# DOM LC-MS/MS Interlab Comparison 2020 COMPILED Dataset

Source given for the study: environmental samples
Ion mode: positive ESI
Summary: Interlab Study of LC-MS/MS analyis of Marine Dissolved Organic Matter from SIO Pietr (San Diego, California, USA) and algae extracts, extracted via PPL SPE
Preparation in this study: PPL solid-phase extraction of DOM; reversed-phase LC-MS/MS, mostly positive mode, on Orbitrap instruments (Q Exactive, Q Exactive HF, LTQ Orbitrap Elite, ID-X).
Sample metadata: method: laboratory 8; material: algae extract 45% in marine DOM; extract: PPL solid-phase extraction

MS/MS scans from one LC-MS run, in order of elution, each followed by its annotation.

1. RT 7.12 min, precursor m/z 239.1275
163.075 100 C10H11O2+
105.034 73 C7H5O+
59.050 51 C3H7O+
239.128 16 C13H19O4+ (precursor)
179.107 13 C11H15O2+
216.849 9
221.117 8 C13H17O3+
207.102 8 C12H15O3+
161.096 7 C11H13O+
193.122 6 C12H17O2+
221.154 5
216.836 5
137.096 4 C9H13O+
133.101 4 C10H13+
175.112 4
119.086 4
121.101 4
107.086 4
151.112 4
197.117 4
203.106 4
123.081 4
109.101 4
117.091 3
189.091 3
109.065 3
165.091 3
123.044 3
Result: C13H19O4+; most likely C13H18O4 as [M+H]+. No structure assigned. Class: Benzene and substituted derivatives. (p = 0.95).
Ranked candidates for C13H18O4 [M+H]+: 1-(2-hydroxypropoxy)propan-2-yl benzoate, CC(O)COCC(C)OC(=O)c1ccccc1: 10%; none of these: 90%

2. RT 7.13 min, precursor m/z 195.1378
195.138 100 C12H19O2+ (precursor)
135.117 67 C10H15+
177.127 64 C12H17O+
138.066 52
167.107 45 C10H15O2+
81.070 44 C6H9+
121.101 41 C9H13+
107.086 37 C8H11+
93.070 36 C7H9+
149.132 35 C11H17+
137.096 31 C9H13O+
67.055 30 C5H7+
95.086 28 C7H11+
135.080 28 C9H11O+
159.117 28 C12H15+
149.096 24 C10H13O+
71.050 23 C4H7O+
153.091 22 C9H13O2+
153.127 18 C10H17O+
111.081 18 C7H11O+
133.101 16 C10H13+
112.967 15
119.086 15 C9H11+
109.101 15 C8H13+
109.959 14
89.060 13
177.091 13
69.071 13 C5H9+
Result: The ion is C12H19O2+. May be an in-source fragment. (p = 1.00)

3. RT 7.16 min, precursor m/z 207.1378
207.138 100 C13H19O2+ (precursor)
109.065 58 C7H9O+
111.081 58 C7H11O+
189.127 57 C13H17O+
147.117 37 C11H15+
165.127 27 C11H17O+
149.096 27 C10H13O+
171.117 22 C13H15+
97.065 17 C6H9O+
161.132 17 C12H17+
85.065 15 C5H9O+
121.101 15 C9H13+
123.081 15 C8H11O+
107.086 14 C8H11+
123.117 14 C9H15+
151.075 14 C9H11O2+
119.086 13 C9H11+
161.096 12 C11H13O+
85.029 12 C4H5O2+
133.101 10 C10H13+
137.096 8 C9H13O+
95.050 8 C6H7O+
115.964 8
165.091 7 C10H13O2+
109.101 7 C8H13+
174.104 7 C12H14O+•
147.080 7 C10H11O+
105.070 6 C8H9+
Result: The ion is C13H19O2+. (p = 1.00)

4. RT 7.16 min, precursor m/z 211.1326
95.050 100 C6H7O+
211.133 63 C12H19O3+ (precursor)
193.122 36 C12H17O2+
151.112 22 C10H15O+
133.101 22 C10H13+
179.107 18 C11H15O2+
147.117 11 C11H15+
97.065 11 C6H9O+
109.065 10 C7H9O+
135.080 10 C9H11O+
175.112 9 C12H15O+
165.127 9 C11H17O+
91.055 8 C7H7+
105.070 8 C8H9+
137.096 8 C9H13O+
119.086 7 C9H11+
81.070 7 C6H9+
93.070 6 C7H9+
149.096 5 C10H13O+
81.034 5 C5H5O+
107.086 5 C8H11+
155.070 5 C8H11O3+
71.050 5 C4H7O+
111.044 5 C6H7O2+
83.086 4 C6H11+
95.086 4
99.044 4
157.101 4
Result: The ion is C12H19O3+. (p = 1.00)

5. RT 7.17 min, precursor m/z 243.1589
211.133 100 C12H19O3+
193.122 64 C12H17O2+
95.050 64 C6H7O+
147.117 22 C11H15+
225.148 20 C13H21O3+
207.138 15 C13H19O2+
165.127 14 C11H17O+
99.044 13 C5H7O2+
107.086 10 C8H11+
243.159 9 C13H23O4+ (precursor)
175.112 9 C12H15O+
133.101 9 C10H13+
151.112 8 C10H15O+
161.132 7 C12H17+
109.065 6 C7H9O+
105.070 6 C8H9+
91.055 5 C7H7+
135.081 5
97.065 4
179.143 4
95.086 4
189.127 4
111.044 4
197.133 3
149.096 3
81.070 3
93.070 3
121.101 3
Result: The ion is C13H23O4+. (p = 1.00)

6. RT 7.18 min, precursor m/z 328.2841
172.133 100 C9H18NO2+
310.180 40
140.107 16 C8H14NO+
328.285 12 C19H38NO3+ (precursor)
217.090 10
217.103 9
95.086 8 C7H11+
97.102 5 C7H13+
265.143 3
293.174 3
311.148 3
300.160 2
123.080 2
121.101 2
287.126 2
221.105 2
187.112 1
81.070 1
293.139 1
56.050 1
141.091 1
241.109 1
109.890 1
204.052 1
282.156 1
111.081 1
107.086 1
71.086 1
Result: The ion is C19H38NO3+. (p = 0.97)

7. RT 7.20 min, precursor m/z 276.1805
227.128 100 C12H19O4+
195.102 88 C11H15O3+
111.044 56 C6H7O2+
149.096 49 C10H13O+
181.122 23 C11H17O2+
177.091 12 C11H13O2+
259.154 12 C13H23O5+
241.143 10 C13H21O4+
167.994 10
217.772 10
121.101 8 C9H13+
191.107 7 C12H15O2+
131.086 6 C10H11+
209.117 4 C12H17O3+
163.111 3
107.086 3
161.081 3
143.070 3
258.113 2
115.076 2
216.101 2
129.055 2
213.112 2
67.055 2
235.132 1
93.070 1
115.039 1
109.029 1
Result: The ion is C13H26NO5+. Class: Fatty Acyls. (p = 1.00)

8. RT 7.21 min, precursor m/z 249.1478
249.148 100 C15H21O3+ (precursor)
207.138 22 C13H19O2+
231.138 18 C15H19O2+
189.127 13 C13H17O+
189.091 12
203.143 11 C14H19O+
111.044 11
149.096 9
147.117 8 C11H15+
231.102 8
95.050 7
203.107 7
175.112 7 C12H15O+
171.117 5 C13H15+
161.096 5 C11H13O+
119.086 5 C9H11+
131.086 5 C10H11+
161.133 5 C12H17+
145.101 5 C11H13+
185.133 4 C14H17+
147.080 4 C10H11O+
220.953 4
221.117 4
107.086 4 C8H11+
121.101 4 C9H13+
81.070 4
137.060 4
213.128 4 C15H17O+
Result: Formula C15H20O3, ion [M+H]+. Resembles Terrecyclic Acid (C=C1C(=O)CC2C3CCC(C(=O)O)C12CC3(C)C) but not peak for peak; possibly an isomer.

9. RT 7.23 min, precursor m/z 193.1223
193.122 100 C12H17O2+ (precursor)
147.117 73 C11H15+
133.101 55 C10H13+
175.112 46 C12H15O+
119.086 27 C9H11+
105.070 22 C8H9+
107.960 22
149.096 20 C10H13O+
165.127 18 C11H17O+
151.112 18 C10H15O+
137.071 17
85.029 14 C4H5O2+
151.075 12 C9H11O2+
91.055 11 C7H7+
109.065 11 C7H9O+
131.086 11 C10H11+
147.080 10 C10H11O+
157.101 10 C12H13+
133.065 9 C9H9O+
93.070 9 C7H9+
137.096 9 C9H13O+
95.050 8 C6H7O+
67.055 8 C5H7+
175.076 8
121.101 7 C9H13+
123.081 7 C8H11O+
127.075 7 C7H11O2+
95.086 7 C7H11+
Result: The ion is C12H17O2+. (p = 1.00) May be an in-source fragment of 5.

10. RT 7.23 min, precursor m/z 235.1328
235.133 100 C14H19O3+ (precursor)
217.122 28 C14H17O2+
203.106 26 C13H15O2+
189.127 25 C13H17O+
175.112 22 C12H15O+
175.075 17 C11H11O2+
203.070 14
207.138 13 C13H19O2+
161.096 12 C11H13O+
189.091 11 C12H13O2+
194.112 10
119.086 10 C9H11+
147.117 10 C11H15+
217.086 9
133.101 9 C10H13+
161.060 9 C10H9O2+
217.158 8
147.081 8 C10H11O+
161.132 8 C12H17+
151.076 8 C9H11O2+
95.086 7 C7H11+
121.101 7 C9H13+
175.148 7
193.122 7 C12H17O2+
107.086 6 C8H11+
115.039 6 C5H7O3+
171.117 6 C13H15+
189.164 6
Result: C14H19O3+; most likely C14H18O3 as [M+H]+. No structure assigned. (p = 0.81)

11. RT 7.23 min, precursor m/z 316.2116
249.148 100 C15H21O3+
219.817 66
281.174 35 C16H25O4+
207.138 31 C13H19O2+
275.126 22
298.217 16
221.154 16 C14H21O2+
299.148 15
281.138 13
263.164 12 C16H23O3+
74.097 12
163.111 12
299.186 12 C16H27O5+
85.065 11 C5H9O+
93.070 10 C7H9+
235.169 10 C15H23O2+
256.142 10
113.060 10 C6H9O2+
267.160 9 C15H23O4+
81.071 9 C6H9+
253.144 9 C14H21O4+
203.143 9 C14H19O+
95.086 9 C7H11+
111.044 9 C6H7O2+
95.050 9 C6H7O+
298.151 9
221.118 9 C13H17O3+
60.045 8
Result: The ion is C16H30NO5+. (p = 0.99).
Ranked candidates for C16H26O5 [M+NH4]+: Artemether, COC1OC2OC3(C)CCC4C(C)CCC(C1C)C24OO3: 34%; COC(=O)C(C)C1CCC(C)C(CCC(C)=O)C1C(=O)O: 10%; none of these: 56%

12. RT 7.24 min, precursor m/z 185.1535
185.154 100 C11H21O2+ (precursor)
109.101 72 C8H13+
149.132 42 C11H17+
67.055 29 C5H7+
107.086 26 C8H11+
93.070 22 C7H9+
85.065 21 C5H9O+
71.050 21 C4H7O+
81.070 17 C6H9+
121.101 16 C9H13+
83.086 11 C6H11+
123.117 11 C9H15+
69.071 10 C5H9+
97.102 9 C7H13+
144.138 9
167.143 8 C11H19O+
125.096 7 C8H13O+
95.086 7 C7H11+
111.081 5 C7H11O+
125.060 5
79.055 5 C6H7+
97.065 5 C6H9O+
84.960 4
167.107 4
157.101 4
111.044 4
117.980 4
55.055 4 C4H7+
Result: C11H21O2+; most likely C11H20O2 as [M+H]+. No structure assigned. (p = 0.93)
